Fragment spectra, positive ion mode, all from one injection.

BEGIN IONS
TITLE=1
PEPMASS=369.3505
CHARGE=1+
109.1010 63 C8H13+
135.1168 108 C10H15+
147.1168 143 C11H15+
149.1324 65 C11H17+
161.1324 146 C12H17+
175.1480 68 C13H19+
215.1794 61 C16H23+
243.2105 62 C18H27+
259.2420 60 C19H31+
369.3515 999 precursor
END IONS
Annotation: The ion is C27H45+. Class: Steroids and steroid derivatives. Eluted at 1669 s.

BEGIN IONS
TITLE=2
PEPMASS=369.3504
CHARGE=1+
109.1010 62 C8H13+
135.1168 107 C10H15+
147.1168 138 C11H15+
149.1323 59 C11H17+
161.1323 141 C12H17+
175.1480 68 C13H19+
215.1794 50 C16H23+
243.2105 61 C18H27+
259.2419 61 C19H31+
369.3514 999 precursor
END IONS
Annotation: The ion is C27H45+. Class: Steroids and steroid derivatives. Eluted at 1706 s.

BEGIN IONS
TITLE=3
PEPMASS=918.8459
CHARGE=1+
95.0853 228 C7H11+
97.1012 131 C7H13+
109.1009 165 C8H13+
135.1172 134 C10H15+
265.2509 164
591.5341 167 C38H71O4+
603.5343 355 C39H71O4+
605.5516 160 C39H73O4+
617.5487 159 C40H73O4+
619.5653 999 C40H75O4+
END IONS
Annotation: Level 3: TG 55:2 | C58H108O6 | [M+NH4]+. Eluted at 1731 s.

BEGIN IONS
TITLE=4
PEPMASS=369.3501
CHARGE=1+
109.1011 113 C8H13+
135.1169 161 C10H15+
147.1169 217 C11H15+
149.1325 88 C11H17+
161.1325 216 C12H17+
175.1481 98 C13H19+
215.1795 79 C16H23+
243.2107 83 C18H27+
259.2421 86 C19H31+
369.3518 999 precursor
END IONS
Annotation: The ion is C27H45+. Class: Steroids and steroid derivatives. Eluted at 1679 s.

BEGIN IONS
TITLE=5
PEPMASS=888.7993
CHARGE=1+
95.0852 147 C7H11+
109.1007 139 C8H13+
121.1005 63 C9H13+
123.1163 79 C9H15+
135.1165 114 C10H15+
265.2526 173 C18H33O+
589.5184 999 C38H69O4+
591.5343 424 C38H71O4+
601.5200 333 C39H69O4+
603.5334 336 C39H71O4+
END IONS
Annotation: Lipid: TG 53:3 (C56H102O6, [M+NH4]+). Eluted at 1662 s.

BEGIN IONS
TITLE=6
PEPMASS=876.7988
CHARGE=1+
95.0852 96 C7H11+
97.1008 61 C7H13+
109.1011 81 C8H13+
121.1010 73 C9H13+
135.1169 69 C10H15+
247.2426 52 C18H31+
265.2522 156 C18H33O+
577.5179 999 C37H69O4+
603.5335 502 C39H71O4+
END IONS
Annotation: triacylglycerol; TG 52:2; C55H102O6; [M+NH4]+. Only the total of carbons and double bonds is known. Eluted at 1735 s.

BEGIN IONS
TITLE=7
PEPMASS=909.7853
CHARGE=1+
101.0889 64
603.5347 92
605.5506 123 C39H73O4+
606.5538 32
625.5165 115 C39H70NaO4+
626.5206 33
627.5319 127
628.5363 33
653.5480 27 C41H74NaO4+
909.7872 999 precursor
END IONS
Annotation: Ion C57H106NaO6+, likely [M+Na]+ of C57H106O6; structure open. Class: Glycerolipids. Eluted at 1722 s.

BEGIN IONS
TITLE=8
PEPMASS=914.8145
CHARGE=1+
95.0852 361 C7H11+
109.1012 247 C8H13+
121.1009 223 C9H13+
135.1169 260 C10H15+
149.1324 164 C11H17+
265.2524 200 C18H33O+
589.5215 156 C38H69O4+
601.5198 783 C39H69O4+
615.5345 999 C40H71O4+
617.5499 987 C40H73O4+
END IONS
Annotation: Lipid: TG 55:4 (C58H104O6, [M+NH4]+). Eluted at 1670 s.

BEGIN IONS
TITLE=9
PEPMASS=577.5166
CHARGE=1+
95.0853 399 C7H11+
97.1009 178 C7H13+
109.1011 286 C8H13+
121.1011 168 C9H13+
123.1168 148 C9H15+
135.1169 169 C10H15+
239.2370 137 C16H31O+
247.2421 100 C18H31+
265.2526 205 C18H33O+
577.5187 999 precursor
END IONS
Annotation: The ion is C37H69O4+. Class: Glycerolipids. Eluted at 1680 s.

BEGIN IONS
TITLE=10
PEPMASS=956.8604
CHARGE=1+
95.0852 408 C7H11+
109.1010 326 C8H13+
265.2524 256 C18H33O+
601.5182 676 C39H69O4+
602.5220 457
603.5339 263 C39H71O4+
657.5809 999 C43H77O4+
658.5849 751
659.5967 681 C43H79O4+
660.6002 555
END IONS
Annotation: Lipid: TG 58:4 (C61H110O6, [M+NH4]+). Eluted at 1714 s.

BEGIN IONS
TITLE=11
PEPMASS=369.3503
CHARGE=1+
109.1010 112 C8H13+
135.1168 175 C10H15+
147.1167 211 C11H15+
149.1323 94 C11H17+
161.1323 222 C12H17+
175.1479 98 C13H19+
215.1793 88 C16H23+
243.2104 81 C18H27+
259.2419 84 C19H31+
369.3514 999 precursor
END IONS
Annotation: The ion is C27H45+. Class: Steroids and steroid derivatives. Eluted at 1687 s.

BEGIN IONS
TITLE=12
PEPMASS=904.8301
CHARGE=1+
95.0851 105 C7H11+
265.2509 115
274.9410 72
329.1020 55
514.6838 63
603.5322 557 C39H71O4+
604.6453 62
605.5501 999 C39H73O4+
607.5654 76 C39H75O4+
631.5510 112 C40H73NO4+•
END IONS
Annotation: [M+NH4]+ of TG 54:2, C57H106O6 (rule-based lipid annotation). Eluted at 1718 s.

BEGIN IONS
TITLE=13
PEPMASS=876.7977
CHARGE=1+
95.0848 83 C7H11+
103.0293 75
110.9543 72
246.7455 73
265.2524 152 C18H33O+
577.5179 999 C37H69O4+
603.4443 93
603.5384 514
669.4481 74
690.7197 82
END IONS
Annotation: [M+NH4]+ of TG 52:2, C55H102O6 (rule-based lipid annotation). Eluted at 1682 s.

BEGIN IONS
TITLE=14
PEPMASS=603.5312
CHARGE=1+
95.0855 630 C7H11+
97.1011 281 C7H13+
109.1013 428 C8H13+
121.1014 427 C9H13+
123.1171 230 C9H15+
135.1172 421 C10H15+
149.1329 236 C11H17+
247.2428 190 C18H31+
265.2533 396 C18H33O+
603.5338 999 precursor
END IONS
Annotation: The ion is C39H71O4+. Class: Glycerolipids. Eluted at 1657 s.

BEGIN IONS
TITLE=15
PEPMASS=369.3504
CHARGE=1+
109.1010 65 C8H13+
135.1169 111 C10H15+
147.1169 138 C11H15+
149.1324 60 C11H17+
161.1324 148 C12H17+
175.1481 68 C13H19+
215.1795 56 C16H23+
243.2106 62 C18H27+
259.2420 58 C19H31+
369.3516 999 precursor
END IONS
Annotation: The ion is C27H45+. Class: Steroids and steroid derivatives. Eluted at 1729 s.

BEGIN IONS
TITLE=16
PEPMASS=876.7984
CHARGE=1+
95.0855 162 C7H11+
109.1001 85
247.2441 81
265.2527 207 C18H33O+
575.5087 137
577.5184 999 C37H69O4+
579.5341 81 C37H71O4+
599.4886 82
603.5349 679 C39H71O4+
646.8679 81
END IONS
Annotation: [M+NH4]+ of TG 52:2, C55H102O6 (rule-based lipid annotation). Only the total of carbons and double bonds is known. Eluted at 1705 s.

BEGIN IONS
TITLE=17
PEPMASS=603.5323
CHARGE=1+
95.0853 721 C7H11+
97.1009 403 C7H13+
109.1011 507 C8H13+
111.1167 213 C8H15+
121.1011 585 C9H13+
135.1169 633 C10H15+
149.1325 319 C11H17+
247.2422 283 C18H31+
265.2526 537 C18H33O+
603.5348 999 precursor
END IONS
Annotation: The ion is C39H71O4+. Class: Glycerolipids. Eluted at 1679 s.

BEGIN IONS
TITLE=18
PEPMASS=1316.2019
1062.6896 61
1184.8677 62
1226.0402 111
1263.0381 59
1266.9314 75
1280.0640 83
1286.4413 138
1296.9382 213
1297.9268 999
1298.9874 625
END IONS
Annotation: Not annotated. Eluted at 1701 s.

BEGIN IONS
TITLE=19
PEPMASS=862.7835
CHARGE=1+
95.0852 221 C7H11+
109.1010 161 C8H13+
135.1168 108 C10H15+
265.2524 171 C18H33O+
563.5034 999 C36H67O4+
565.5182 351 C36H69O4+
575.5034 285 C37H67O4+
577.5186 319 C37H69O4+
589.5191 544 C38H69O4+
603.5342 383 C39H71O4+
END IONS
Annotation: Level 3: TG 51:2 | C54H100O6 | [M+NH4]+. Eluted at 1672 s.

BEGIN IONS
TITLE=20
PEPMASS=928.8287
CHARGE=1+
95.0851 244 C7H11+
97.1008 102 C7H13+
109.1010 179 C8H13+
121.1010 153 C9H13+
135.1168 141 C10H15+
265.2521 171 C18H33O+
601.5183 633 C39H69O4+
603.5347 258 C39H71O4+
629.5500 999 C41H73O4+
631.5648 660 C41H75O4+
END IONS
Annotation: triacylglycerol; TG 56:4; C59H106O6; [M+NH4]+. Eluted at 1683 s.

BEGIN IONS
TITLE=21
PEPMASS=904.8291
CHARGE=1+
95.0853 194 C7H11+
109.1010 155 C8H13+
265.2523 252 C18H33O+
601.5181 393
603.5337 696 C39H71O4+
604.5366 221
605.5492 999 C39H73O4+
606.5489 149
623.5005 541
625.5169 244
END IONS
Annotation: Lipid: TG 54:2 (C57H106O6, [M+NH4]+). Eluted at 1729 s.

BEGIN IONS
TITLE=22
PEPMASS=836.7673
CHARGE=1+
95.0849 155 C7H11+
109.1007 185 C8H13+
123.1168 100 C9H15+
265.2514 170 C18H33O+
537.4874 999 C34H65O4+
549.4907 128
551.5009 122 C35H67O4+
563.5032 932 C36H67O4+
577.5175 793 C37H69O4+
591.5370 150 C38H71O4+
END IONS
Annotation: [M+NH4]+ of TG 49:1, C52H98O6 (rule-based lipid annotation). Eluted at 1666 s.

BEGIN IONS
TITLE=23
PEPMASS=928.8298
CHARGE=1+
95.0852 414 C7H11+
121.1009 282 C9H13+
339.2885 253 C21H39O3+
577.5180 372 C37H69O4+
603.5316 425 C39H71O4+
605.5508 424 C39H73O4+
627.5338 371 C41H71O4+
629.5494 999 C41H73O4+
631.5667 507 C41H75O4+
655.5621 320
END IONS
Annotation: triacylglycerol; TG 56:4; C59H106O6; [M+NH4]+. Only the total of carbons and double bonds is known. Eluted at 1691 s.

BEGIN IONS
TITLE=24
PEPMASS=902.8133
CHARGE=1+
95.0849 105 C7H11+
109.1006 85 C8H13+
121.1023 59
135.1165 78 C10H15+
265.2520 115 C18H33O+
601.5201 257 C39H69O4+
603.5339 999 C39H71O4+
605.5500 253 C39H73O4+
794.7233 67 C49H96NO6+
835.5140 56
END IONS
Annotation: triacylglycerol; TG 54:3; C57H104O6; [M+NH4]+. Only the total of carbons and double bonds is known. Eluted at 1686 s.

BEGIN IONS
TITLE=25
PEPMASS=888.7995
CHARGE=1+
95.0853 214 C7H11+
109.1010 162 C8H13+
121.1009 94 C9H13+
135.1167 117 C10H15+
263.2375 120 C18H31O+
265.2523 172 C18H33O+
589.5189 999 C38H69O4+
591.5345 784 C38H71O4+
601.5184 742 C39H69O4+
603.5344 184 C39H71O4+
END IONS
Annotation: triacylglycerol; TG 53:3; C56H102O6; [M+NH4]+. Sum composition; the individual chains are not resolved. Eluted at 1671 s.

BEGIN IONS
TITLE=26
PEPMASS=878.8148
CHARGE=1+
95.0852 166 C7H11+
97.1009 76 C7H13+
109.1010 121 C8H13+
123.1169 77 C9H15+
239.2369 94 C16H31O+
265.2525 130 C18H33O+
551.5028 84 C35H67O4+
577.5184 877 C37H69O4+
579.5339 859 C37H71O4+
605.5502 999 C39H73O4+
END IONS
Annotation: Level 3: TG 52:1 | C55H104O6 | [M+NH4]+. Only the total of carbons and double bonds is known. Eluted at 1710 s.

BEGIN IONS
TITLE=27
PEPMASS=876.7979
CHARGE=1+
95.0852 93 C7H11+
97.1009 51 C7H13+
109.1011 68 C8H13+
121.1011 50 C9H13+
135.1169 58 C10H15+
239.2368 46 C16H31O+
247.2421 46 C18H31+
265.2525 150 C18H33O+
577.5186 999 C37H69O4+
603.5344 516 C39H71O4+
END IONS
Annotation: Level 3: TG 52:2 | C55H102O6 | [M+NH4]+. Only the total of carbons and double bonds is known. Eluted at 1674 s.

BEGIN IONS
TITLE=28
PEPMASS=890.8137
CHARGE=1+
95.0852 120 C7H11+
97.1008 56 C7H13+
109.1008 84 C8H13+
121.1009 52 C9H13+
135.1171 65 C10H15+
265.2523 151 C18H33O+
577.5195 72 C37H69O4+
591.5348 999 C38H71O4+
603.5338 469 C39H71O4+
617.5494 100 C40H73O4+
END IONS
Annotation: triacylglycerol; TG 53:2; C56H104O6; [M+NH4]+. Only the total of carbons and double bonds is known. Eluted at 1698 s.

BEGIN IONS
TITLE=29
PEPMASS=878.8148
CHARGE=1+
95.0852 179 C7H11+
97.1008 90 C7H13+
109.1009 132 C8H13+
123.1166 75 C9H15+
135.1169 66 C10H15+
239.2368 98 C16H31O+
265.2523 152 C18H33O+
577.5181 952 C37H69O4+
579.5339 950 C37H71O4+
605.5502 999 C39H73O4+
END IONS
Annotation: Lipid: TG 52:1 (C55H104O6, [M+NH4]+). Sum composition; the individual chains are not resolved. Eluted at 1719 s.

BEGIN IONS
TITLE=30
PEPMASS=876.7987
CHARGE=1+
95.0851 156 C7H11+
109.1010 100 C8H13+
121.1013 85 C9H13+
135.1167 66 C10H15+
239.2368 65 C16H31O+
265.2520 172 C18H33O+
575.5042 123 C37H67O4+
577.5181 999 C37H69O4+
579.5323 119 C37H71O4+
603.5340 639 C39H71O4+
END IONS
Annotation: triacylglycerol; TG 52:2; C55H102O6; [M+NH4]+. Only the total of carbons and double bonds is known. Eluted at 1691 s.

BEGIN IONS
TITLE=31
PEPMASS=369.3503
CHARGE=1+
95.0853 85 C7H11+
109.1011 105 C8H13+
135.1169 159 C10H15+
147.1169 218 C11H15+
149.1325 88 C11H17+
161.1325 215 C12H17+
175.1481 92 C13H19+
243.2107 84 C18H27+
259.2421 80 C19H31+
369.3517 999 precursor
END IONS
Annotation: The ion is C27H45+. Class: Steroids and steroid derivatives. Eluted at 1661 s.

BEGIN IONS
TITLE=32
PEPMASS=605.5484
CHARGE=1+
95.0854 636 C7H11+
97.1010 324 C7H13+
109.1012 452 C8H13+
111.1168 182 C8H15+
121.1012 281 C9H13+
123.1169 231 C9H15+
135.1171 293 C10H15+
149.1327 144 C11H17+
265.2529 253 C18H33O+
605.5510 999 precursor
END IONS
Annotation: The ion is C39H73O4+. Class: Glycerolipids. Eluted at 1712 s.

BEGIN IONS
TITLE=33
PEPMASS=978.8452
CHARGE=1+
95.0852 766 C7H11+
109.1010 486 C8H13+
121.1010 586 C9H13+
135.1168 517 C10H15+
265.2524 459 C18H33O+
339.2895 556 C21H39O3+
603.5344 786 C39H71O4+
604.5378 987
679.5659 544 C45H75O4+
680.5687 999
END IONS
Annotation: [M+NH4]+ of TG 60:7, C63H108O6 (rule-based lipid annotation). Only the total of carbons and double bonds is known. Eluted at 1673 s.

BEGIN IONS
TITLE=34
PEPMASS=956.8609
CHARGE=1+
95.0852 394 C7H11+
109.1010 268 C8H13+
121.1010 190 C9H13+
599.5028 636 C39H67O4+
600.5068 640
657.5805 214 C43H77O4+
658.5847 295
659.5966 770 C43H79O4+
660.5999 999
662.6172 231
END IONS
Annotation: [M+NH4]+ of TG 58:4, C61H110O6 (rule-based lipid annotation). Only the total of carbons and double bonds is known. Eluted at 1724 s.

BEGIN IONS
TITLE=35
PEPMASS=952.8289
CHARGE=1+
95.0852 999 C7H11+
109.1010 603 C8H13+
121.1010 639 C9H13+
135.1168 552 C10H15+
333.2788 610 C22H37O2+
339.2894 596 C21H39O3+
577.5182 966 C37H69O4+
578.5220 699
653.5497 584 C43H73O4+
654.5534 704
END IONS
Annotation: Lipid: TG 58:6 (C61H106O6, [M+NH4]+). Sum composition; the individual chains are not resolved. Eluted at 1674 s.

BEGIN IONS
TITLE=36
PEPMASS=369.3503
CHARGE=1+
109.1011 61 C8H13+
135.1170 105 C10H15+
147.1170 146 C11H15+
149.1326 61 C11H17+
161.1326 146 C12H17+
175.1483 67 C13H19+
215.1797 53 C16H23+
243.2109 59 C18H27+
259.2422 60 C19H31+
369.3519 999 precursor
END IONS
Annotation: The ion is C27H45+. Class: Steroids and steroid derivatives. Eluted at 1696 s.

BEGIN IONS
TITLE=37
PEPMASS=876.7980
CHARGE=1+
95.0853 41 C7H11+
265.2532 98 C18H33O+
577.5179 999 C37H69O4+
579.5326 43 C37H71O4+
603.5339 475 C39H71O4+
END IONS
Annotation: triacylglycerol; TG 52:2; C55H102O6; [M+NH4]+. Only the total of carbons and double bonds is known. Eluted at 1726 s.

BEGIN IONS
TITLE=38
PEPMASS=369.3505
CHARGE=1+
109.1010 60 C8H13+
135.1168 109 C10H15+
147.1168 137 C11H15+
149.1324 69 C11H17+
161.1324 146 C12H17+
175.1480 72 C13H19+
215.1793 53 C16H23+
243.2106 63 C18H27+
259.2420 55 C19H31+
369.3515 999 precursor
END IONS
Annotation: The ion is C27H45+. Class: Steroids and steroid derivatives. Eluted at 1717 s.

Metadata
Source: Homo sapiens
Method: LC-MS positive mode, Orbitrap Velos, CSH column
Material: plasma
Extract: modified Folch chloroform/methanol
Project: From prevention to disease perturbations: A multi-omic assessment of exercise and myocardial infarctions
